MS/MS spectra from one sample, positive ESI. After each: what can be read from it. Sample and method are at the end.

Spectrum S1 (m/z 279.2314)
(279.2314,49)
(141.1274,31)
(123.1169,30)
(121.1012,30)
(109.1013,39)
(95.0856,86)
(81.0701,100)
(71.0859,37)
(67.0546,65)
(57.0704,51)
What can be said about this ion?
Composition C18H31O2+; not identified further. Likely class: Fatty Acyls. Retention 239 s.
Peak formulas, by exact mass: 57.0704 C4H9+; 67.0546 C5H7+; 71.0859 C5H11+; 81.0701 C6H9+; 95.0856 C7H11+; 109.1013 C8H13+; 121.1012 C9H13+; 123.1169 C9H15+; 141.1274 C9H17O+; 279.2314 C18H31O2+ precursor

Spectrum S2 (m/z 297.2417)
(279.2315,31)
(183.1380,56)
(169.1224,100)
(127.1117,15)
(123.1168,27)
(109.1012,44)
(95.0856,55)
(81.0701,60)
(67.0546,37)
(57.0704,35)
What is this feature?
Composition C18H33O3+; not identified further. Retention 267 s.
Peak formulas, by exact mass: 57.0704 C4H9+; 67.0546 C5H7+; 81.0701 C6H9+; 95.0856 C7H11+; 109.1012 C8H13+; 123.1168 C9H15+; 127.1117 C8H15O+; 169.1224 C10H17O2+; 183.1380 C11H19O2+; 279.2315 C18H31O2+ loss of H2O

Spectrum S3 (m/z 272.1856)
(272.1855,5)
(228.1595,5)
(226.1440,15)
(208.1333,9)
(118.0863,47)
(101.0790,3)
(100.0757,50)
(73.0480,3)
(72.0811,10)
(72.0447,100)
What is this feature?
Composition C14H26NO4+; not identified further. Retention 183 s.
Peak formulas, by exact mass: 72.0447 C3H6NO+; 72.0811 C4H10N+; 100.0757 C5H10NO+; 118.0863 C5H12NO2+; 208.1333 C12H18NO2+ loss of C2H8O2; 226.1440 C12H20NO3+ loss of C2H6O; 228.1595 C12H22NO3+ loss of C2H4O; 272.1855 C14H26NO4+ precursor

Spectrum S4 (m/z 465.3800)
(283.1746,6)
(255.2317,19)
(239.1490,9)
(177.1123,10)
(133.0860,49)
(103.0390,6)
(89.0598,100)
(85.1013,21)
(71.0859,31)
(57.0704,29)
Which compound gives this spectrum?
Likely formula C25H52O7 ([M+H]+, ion C25H53O7+). Retention 293 s.
Peak formulas, by exact mass: 57.0704 C4H9+; 71.0859 C5H11+; 85.1013 C6H13+; 103.0390 C4H7O3+; 239.1490 C10H23O6+; 255.2317 C16H31O2+; 283.1746 C12H27O7+
Candidates for C25H52O7 [M+H]+, with the chance of each: CCCCCCCCCCCCCOCCOCCOCCOCCOCCOCCO 30%; CC(C)CCCCCCCCCCOCCOCCOCCOCCOCCOCCO 12%; other 58%

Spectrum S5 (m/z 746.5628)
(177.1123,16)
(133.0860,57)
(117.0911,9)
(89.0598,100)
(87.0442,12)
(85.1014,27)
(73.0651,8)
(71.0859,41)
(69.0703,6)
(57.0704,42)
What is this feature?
Likely formula C37H76O13 ([M+NH4]+, ion C37H80NO13+). Likely class: Organooxygen compounds. Retention 272 s.
Peak formulas, by exact mass: 57.0704 C4H9+; 69.0703 C5H9+; 71.0859 C5H11+; 73.0651 C4H9O+; 85.1014 C6H13+; 87.0442 C4H7O2+; 89.0598 C4H9O2+; 117.0911 C6H13O2+; 133.0860 C6H13O3+; 177.1123 C8H17O4+
Candidates for C37H76O13 [M+NH4]+, with the chance of each: CCCCCCCCCCCCCOCCOCCOCCOCCOCCOCCOCCOCCOCCOCCOCCOCCO 30%; CC(C)CCCCCCCCCCOCCOCCOCCOCCOCCOCCOCCOCCOCCOCCOCCOCCO 6%; other 64%

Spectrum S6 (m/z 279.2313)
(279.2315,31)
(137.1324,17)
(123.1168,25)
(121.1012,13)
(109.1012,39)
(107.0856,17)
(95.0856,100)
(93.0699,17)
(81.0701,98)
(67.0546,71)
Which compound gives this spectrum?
Composition C18H31O2+; not identified further. Retention 249 s.
Peak formulas, by exact mass: 67.0546 C5H7+; 81.0701 C6H9+; 93.0699 C7H9+; 95.0856 C7H11+; 107.0856 C8H11+; 109.1012 C8H13+; 121.1012 C9H13+; 123.1168 C9H15+; 137.1324 C10H17+; 279.2315 C18H31O2+ precursor

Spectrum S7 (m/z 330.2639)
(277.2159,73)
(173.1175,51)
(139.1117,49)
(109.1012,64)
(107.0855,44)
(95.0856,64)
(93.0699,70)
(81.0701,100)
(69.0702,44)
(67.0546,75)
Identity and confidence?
Likely formula C18H32O4 ([M+NH4]+, ion C18H36NO4+). Retention 224 s.
Peak formulas, by exact mass: 67.0546 C5H7+; 69.0702 C5H9+; 81.0701 C6H9+; 93.0699 C7H9+; 95.0856 C7H11+; 107.0855 C8H11+; 109.1012 C8H13+; 139.1117 C9H15O+; 173.1175 C9H17O3+; 277.2159 C18H29O2+ loss of 2 H2O + NH3

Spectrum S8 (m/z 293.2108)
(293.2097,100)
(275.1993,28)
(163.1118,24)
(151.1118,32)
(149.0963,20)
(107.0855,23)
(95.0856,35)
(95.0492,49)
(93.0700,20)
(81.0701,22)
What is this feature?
Composition C18H29O3+; not identified further. Retention 188 s.
Peak formulas, by exact mass: 81.0701 C6H9+; 93.0700 C7H9+; 95.0492 C6H7O+; 95.0856 C7H11+; 107.0855 C8H11+; 149.0963 C10H13O+; 151.1118 C10H15O+; 163.1118 C11H15O+; 275.1993 C18H27O2+ loss of H2O; 293.2097 C18H29O3+ precursor

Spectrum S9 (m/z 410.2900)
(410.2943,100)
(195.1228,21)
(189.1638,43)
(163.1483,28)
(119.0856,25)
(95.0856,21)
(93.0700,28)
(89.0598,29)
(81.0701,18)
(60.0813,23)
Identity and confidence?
acylcarnitine; CAR 16:3;O; C23H39NO5; [M+H]+. Retention 213 s.
Peak formulas, by exact mass: 60.0813 C3H10N+; 81.0701 C6H9+; 93.0700 C7H9+; 95.0856 C7H11+; 119.0856 C9H11+; 163.1483 C12H19+; 189.1638 C14H21+; 195.1228 C8H19O5+; 410.2943 C23H40NO5+ precursor

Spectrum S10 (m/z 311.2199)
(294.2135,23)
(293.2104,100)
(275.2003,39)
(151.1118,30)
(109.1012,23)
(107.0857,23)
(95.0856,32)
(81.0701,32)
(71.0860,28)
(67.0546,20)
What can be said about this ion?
Composition C18H31O4+; not identified further. Retention 230 s.
Peak formulas, by exact mass: 67.0546 C5H7+; 71.0860 C5H11+; 81.0701 C6H9+; 95.0856 C7H11+; 107.0857 C8H11+; 109.1012 C8H13+; 151.1118 C10H15O+; 275.2003 C18H27O2+ loss of 2 H2O; 293.2104 C18H29O3+ loss of H2O

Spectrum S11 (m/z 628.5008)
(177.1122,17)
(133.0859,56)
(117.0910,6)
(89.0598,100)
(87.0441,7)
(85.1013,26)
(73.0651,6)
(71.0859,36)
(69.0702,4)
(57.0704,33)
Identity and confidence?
Level 3: related to the [M+NH4]+ ion of Polidocanol, CCCCCCCCCCCCOCCOCCOCCOCCOCCOCCOCCOCCOCCO, with +C2H4 (+28.0313 Da). That gives C32H66O10 ([M+NH4]+). Reads as C2H4 more (chain two carbons longer, or two methyls). Retention 294 s.
Peak formulas, by exact mass: 57.0704 C4H9+; 69.0702 C5H9+; 71.0859 C5H11+; 73.0651 C4H9O+; 85.1013 C6H13+; 87.0441 C4H7O2+; 89.0598 C4H9O2+; 117.0910 C6H13O2+; 133.0859 C6H13O3+; 177.1122 C8H17O4+

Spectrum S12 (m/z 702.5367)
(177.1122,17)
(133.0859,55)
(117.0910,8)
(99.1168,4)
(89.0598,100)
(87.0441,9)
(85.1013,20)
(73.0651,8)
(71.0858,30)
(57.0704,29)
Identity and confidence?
Likely formula C35H72O12 ([M+NH4]+, ion C35H76NO12+). Likely class: Organooxygen compounds. Retention 282 s.
Peak formulas, by exact mass: 57.0704 C4H9+; 71.0858 C5H11+; 73.0651 C4H9O+; 85.1013 C6H13+; 87.0441 C4H7O2+; 89.0598 C4H9O2+; 117.0910 C6H13O2+; 133.0859 C6H13O3+; 177.1122 C8H17O4+
Candidates for C35H72O12 [M+NH4]+, with the chance of each: CCCCCCCCCCCCCOCCOCCOCCOCCOCCOCCOCCOCCOCCOCCOCCO 30%; CC(C)CCCCCCCCCCOCCOCCOCCOCCOCCOCCOCCOCCOCCOCCOCCO 8%; other 62%

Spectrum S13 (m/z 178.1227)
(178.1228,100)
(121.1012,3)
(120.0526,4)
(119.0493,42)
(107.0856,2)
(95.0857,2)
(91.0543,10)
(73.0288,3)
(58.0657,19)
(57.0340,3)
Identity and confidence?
Composition C11H16NO+; not identified further. Retention 209 s.
Peak formulas, by exact mass: 57.0340 C3H5O+; 58.0657 C3H8N+; 91.0543 C7H7+ loss of C4H9NO; 95.0857 C7H11+ loss of C4H5NO; 107.0856 C8H11+ loss of C3H5NO; 119.0493 C8H7O+ loss of C3H9N; 121.1012 C9H13+ loss of C2H3NO; 178.1228 C11H16NO+ precursor
Candidates for C11H16NO [M]+, with the chance of each: (3-formylphenyl)methyl-trimethylazanium, C[N+](C)(C)Cc1cccc(C=O)c1 34%; (2-formylphenyl)methyl-trimethylazanium, C[N+](C)(C)Cc1ccccc1C=O 27%; trimethyl(phenacyl)azanium, C[N+](C)(C)CC(=O)c1ccccc1 16%; (4-formylphenyl)methyl-trimethylazanium, C[N+](C)(C)Cc1ccc(C=O)cc1 4%; other 19%

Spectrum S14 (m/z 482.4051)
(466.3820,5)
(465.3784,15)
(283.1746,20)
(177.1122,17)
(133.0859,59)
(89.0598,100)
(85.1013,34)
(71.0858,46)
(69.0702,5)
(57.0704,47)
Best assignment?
Likely formula C25H52O7 ([M+NH4]+, ion C25H56NO7+). Likely class: Organooxygen compounds. Retention 276 s.
Peak formulas, by exact mass: 57.0704 C4H9+; 69.0702 C5H9+; 71.0858 C5H11+; 85.1013 C6H13+; 283.1746 C12H27O7+; 465.3784 C25H53O7+ loss of NH3
Candidates for C25H52O7 [M+NH4]+, with the chance of each: CCCCCCCCCCCCCOCCOCCOCCOCCOCCOCCO 30%; CC(C)CCCCCCCCCCOCCOCCOCCOCCOCCOCCO 11%; other 59%

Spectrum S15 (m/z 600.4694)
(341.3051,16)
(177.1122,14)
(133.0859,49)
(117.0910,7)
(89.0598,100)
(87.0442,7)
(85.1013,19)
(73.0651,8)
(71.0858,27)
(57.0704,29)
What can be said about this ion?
[M+NH4]+, C30H62O10, CCCCCCCCCCCCOCCOCCOCCOCCOCCOCCOCCOCCOCCO, Polidocanol [level 2] Chain, branch and double-bond positions are not determined. (Organooxygen compounds). Retention 276 s.
Peak formulas, by exact mass: 57.0704 C4H9+; 71.0858 C5H11+; 73.0651 C4H9O+; 85.1013 C6H13+; 87.0442 C4H7O2+; 89.0598 C4H9O2+; 117.0910 C6H13O2+; 133.0859 C6H13O3+; 177.1122 C8H17O4+

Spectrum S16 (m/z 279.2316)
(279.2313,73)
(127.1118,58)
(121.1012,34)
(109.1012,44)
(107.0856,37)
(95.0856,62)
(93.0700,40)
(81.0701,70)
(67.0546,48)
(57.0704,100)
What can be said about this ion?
Composition C18H31O2+; not identified further. Retention 222 s.
Peak formulas, by exact mass: 57.0704 C4H9+; 67.0546 C5H7+; 81.0701 C6H9+; 93.0700 C7H9+; 95.0856 C7H11+; 107.0856 C8H11+; 109.1012 C8H13+; 121.1012 C9H13+; 127.1118 C8H15O+; 279.2313 C18H31O2+ precursor

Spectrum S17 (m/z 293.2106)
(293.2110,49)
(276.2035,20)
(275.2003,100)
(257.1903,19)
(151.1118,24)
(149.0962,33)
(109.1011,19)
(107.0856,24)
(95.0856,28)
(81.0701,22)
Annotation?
Composition C18H29O3+; not identified further. Likely class: Fatty Acyls. Retention 199 s.
Peak formulas, by exact mass: 81.0701 C6H9+; 95.0856 C7H11+; 107.0856 C8H11+; 109.1011 C8H13+; 149.0962 C10H13O+; 151.1118 C10H15O+; 257.1903 C18H25O+ loss of 2 H2O; 275.2003 C18H27O2+ loss of H2O; 293.2110 C18H29O3+ precursor

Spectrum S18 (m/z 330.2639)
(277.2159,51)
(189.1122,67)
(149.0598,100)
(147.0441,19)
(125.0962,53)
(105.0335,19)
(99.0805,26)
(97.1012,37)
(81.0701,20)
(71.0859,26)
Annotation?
Likely formula C18H32O4 ([M+NH4]+, ion C18H36NO4+). Retention 213 s.
Peak formulas, by exact mass: 71.0859 C5H11+; 81.0701 C6H9+; 97.1012 C7H13+; 99.0805 C6H11O+; 105.0335 C7H5O+; 125.0962 C8H13O+; 149.0598 C9H9O2+; 189.1122 C9H17O4+; 277.2159 C18H29O2+ loss of 2 H2O + NH3

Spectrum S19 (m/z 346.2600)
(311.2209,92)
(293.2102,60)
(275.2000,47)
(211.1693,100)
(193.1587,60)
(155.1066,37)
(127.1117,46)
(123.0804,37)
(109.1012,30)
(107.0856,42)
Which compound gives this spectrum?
Likely formula C18H32O5 ([M+NH4]+, ion C18H36NO5+). Retention 165 s.
Peak formulas, by exact mass: 107.0856 C8H11+; 109.1012 C8H13+; 123.0804 C8H11O+; 127.1117 C8H15O+; 155.1066 C9H15O2+; 211.1693 C13H23O2+; 275.2000 C18H27O2+ loss of H9NO3; 293.2102 C18H29O3+ loss of 2 H2O + NH3; 311.2209 C18H31O4+ loss of H2O + NH3

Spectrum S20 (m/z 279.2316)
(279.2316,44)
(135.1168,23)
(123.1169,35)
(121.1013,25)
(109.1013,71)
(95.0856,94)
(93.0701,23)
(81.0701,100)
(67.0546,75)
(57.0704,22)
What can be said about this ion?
Composition C18H31O2+; not identified further. Likely class: Fatty Acyls. Retention 199 s.
Peak formulas, by exact mass: 57.0704 C4H9+; 67.0546 C5H7+; 81.0701 C6H9+; 93.0701 C7H9+; 95.0856 C7H11+; 109.1013 C8H13+; 121.1013 C9H13+; 123.1169 C9H15+; 135.1168 C10H15+; 279.2316 C18H31O2+ precursor

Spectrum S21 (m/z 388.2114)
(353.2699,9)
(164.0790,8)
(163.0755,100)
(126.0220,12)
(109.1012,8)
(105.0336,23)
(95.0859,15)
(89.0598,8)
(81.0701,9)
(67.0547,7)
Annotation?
Composition C22H30NO5+; not identified further. Retention 252 s.
Peak formulas, by exact mass: 67.0547 C5H7+; 81.0701 C6H9+; 95.0859 C7H11+; 105.0336 C7H5O+; 109.1012 C8H13+; 163.0755 C10H11O2+

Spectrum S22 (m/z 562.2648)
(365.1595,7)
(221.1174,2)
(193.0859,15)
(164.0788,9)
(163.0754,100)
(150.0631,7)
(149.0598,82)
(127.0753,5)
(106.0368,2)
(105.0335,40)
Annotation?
Likely formula C29H36O10 ([M+NH4]+, ion C29H40NO10+). Likely class: Benzene and substituted derivatives. Retention 264 s.
Peak formulas, by exact mass: 105.0335 C7H5O+; 127.0753 C7H11O2+; 149.0598 C9H9O2+; 163.0754 C10H11O2+; 193.0859 C11H13O3+; 365.1595 C19H25O7+

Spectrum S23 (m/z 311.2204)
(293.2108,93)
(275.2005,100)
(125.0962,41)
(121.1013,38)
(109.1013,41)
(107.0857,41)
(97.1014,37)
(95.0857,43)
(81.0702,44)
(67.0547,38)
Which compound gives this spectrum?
Composition C18H31O4+; not identified further. Retention 208 s.
Peak formulas, by exact mass: 67.0547 C5H7+; 81.0702 C6H9+; 95.0857 C7H11+; 97.1014 C7H13+; 107.0857 C8H11+; 109.1013 C8H13+; 121.1013 C9H13+; 125.0962 C8H13O+; 275.2005 C18H27O2+ loss of 2 H2O; 293.2108 C18H29O3+ loss of H2O

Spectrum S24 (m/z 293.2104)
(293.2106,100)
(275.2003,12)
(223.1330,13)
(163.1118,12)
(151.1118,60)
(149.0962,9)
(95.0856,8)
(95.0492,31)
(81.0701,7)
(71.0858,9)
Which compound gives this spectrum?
Composition C18H29O3+; not identified further. Retention 237 s.
Peak formulas, by exact mass: 71.0858 C5H11+; 81.0701 C6H9+; 95.0492 C6H7O+; 95.0856 C7H11+; 149.0962 C10H13O+; 151.1118 C10H15O+; 163.1118 C11H15O+; 223.1330 C13H19O3+ loss of C5H10; 275.2003 C18H27O2+ loss of H2O; 293.2106 C18H29O3+ precursor

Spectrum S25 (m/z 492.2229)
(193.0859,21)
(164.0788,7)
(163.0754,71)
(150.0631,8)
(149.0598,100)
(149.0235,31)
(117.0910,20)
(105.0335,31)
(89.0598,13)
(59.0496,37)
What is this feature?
Likely formula C25H30O9 ([M+NH4]+, ion C25H34NO9+). Retention 217 s.
Peak formulas, by exact mass: 59.0496 C3H7O+; 89.0598 C4H9O2+; 105.0335 C7H5O+; 117.0910 C6H13O2+; 149.0235 C8H5O3+; 149.0598 C9H9O2+; 163.0754 C10H11O2+; 193.0859 C11H13O3+

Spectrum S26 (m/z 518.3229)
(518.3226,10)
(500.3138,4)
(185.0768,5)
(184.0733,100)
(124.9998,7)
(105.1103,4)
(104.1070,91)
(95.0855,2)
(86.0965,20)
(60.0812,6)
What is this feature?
Level 3: LPC 18:3 | C26H48NO7P | [M+H]+. Retention 225 s.
Peak formulas, by exact mass: 60.0812 C3H10N+; 86.0965 C5H12N+; 104.1070 C5H14NO+; 124.9998 C2H6O4P+; 184.0733 C5H15NO4P+; 518.3226 C26H49NO7P+ precursor

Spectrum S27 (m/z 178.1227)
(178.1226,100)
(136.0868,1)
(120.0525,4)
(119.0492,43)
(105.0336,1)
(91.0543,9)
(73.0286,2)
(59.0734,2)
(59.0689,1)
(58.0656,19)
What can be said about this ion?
Composition C11H16NO+; not identified further. Likely class: Benzene and substituted derivatives. Retention 296 s.
Peak formulas, by exact mass: 58.0656 C3H8N+; 91.0543 C7H7+ loss of C4H9NO; 119.0492 C8H7O+ loss of C3H9N; 178.1226 C11H16NO+ precursor
Candidates for C11H16NO [M]+, with the chance of each: (3-formylphenyl)methyl-trimethylazanium, C[N+](C)(C)Cc1cccc(C=O)c1 34%; (2-formylphenyl)methyl-trimethylazanium, C[N+](C)(C)Cc1ccccc1C=O 27%; trimethyl(phenacyl)azanium, C[N+](C)(C)CC(=O)c1ccccc1 16%; (4-formylphenyl)methyl-trimethylazanium, C[N+](C)(C)Cc1ccc(C=O)cc1 4%; other 19%

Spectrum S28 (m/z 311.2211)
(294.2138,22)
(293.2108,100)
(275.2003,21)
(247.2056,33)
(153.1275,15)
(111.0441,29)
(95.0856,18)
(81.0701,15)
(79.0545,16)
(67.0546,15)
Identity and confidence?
Composition C18H31O4+; not identified further. Retention 241 s.
Peak formulas, by exact mass: 67.0546 C5H7+; 79.0545 C6H7+; 81.0701 C6H9+; 95.0856 C7H11+; 111.0441 C6H7O2+; 153.1275 C10H17O+; 247.2056 C17H27O+ loss of CH2O2 + H2O; 275.2003 C18H27O2+ loss of 2 H2O; 293.2108 C18H29O3+ loss of H2O

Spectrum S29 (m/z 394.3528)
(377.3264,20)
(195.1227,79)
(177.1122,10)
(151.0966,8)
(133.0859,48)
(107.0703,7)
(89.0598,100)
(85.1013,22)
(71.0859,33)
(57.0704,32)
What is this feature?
Likely formula C21H44O5 ([M+NH4]+, ion C21H48NO5+). Retention 289 s.
Peak formulas, by exact mass: 57.0704 C4H9+; 71.0859 C5H11+; 85.1013 C6H13+; 107.0703 C4H11O3+; 151.0966 C6H15O4+; 195.1227 C8H19O5+; 377.3264 C21H45O5+ loss of NH3
Candidates for C21H44O5 [M+NH4]+, with the chance of each: 2-[2-[2-(2-tridecoxyethoxy)ethoxy]ethoxy]ethanol, CCCCCCCCCCCCCOCCOCCOCCOCCO 30%; 2-[2-[2-[2-(11-methyldodecoxy)ethoxy]ethoxy]ethoxy]ethanol, CC(C)CCCCCCCCCCOCCOCCOCCOCCO 5%; other 65%

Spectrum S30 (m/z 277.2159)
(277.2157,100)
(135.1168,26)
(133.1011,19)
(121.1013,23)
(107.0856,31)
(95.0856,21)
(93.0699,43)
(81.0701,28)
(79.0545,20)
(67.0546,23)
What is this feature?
Composition C18H29O2+; not identified further. Retention 226 s.
Peak formulas, by exact mass: 67.0546 C5H7+; 79.0545 C6H7+; 81.0701 C6H9+; 93.0699 C7H9+; 95.0856 C7H11+; 107.0856 C8H11+; 121.1013 C9H13+; 133.1011 C10H13+; 135.1168 C10H15+; 277.2157 C18H29O2+ precursor

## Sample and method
Organism or sample type: Homo sapiens
MS platform: Q Exactive
Sample metadata: method: C18 reverse phase, positive ESI, Q Exactive; extract: ethanol-water (9:1); time: day 6; material: feces
Keywords: SEED, untargeted metabolomics, fecal
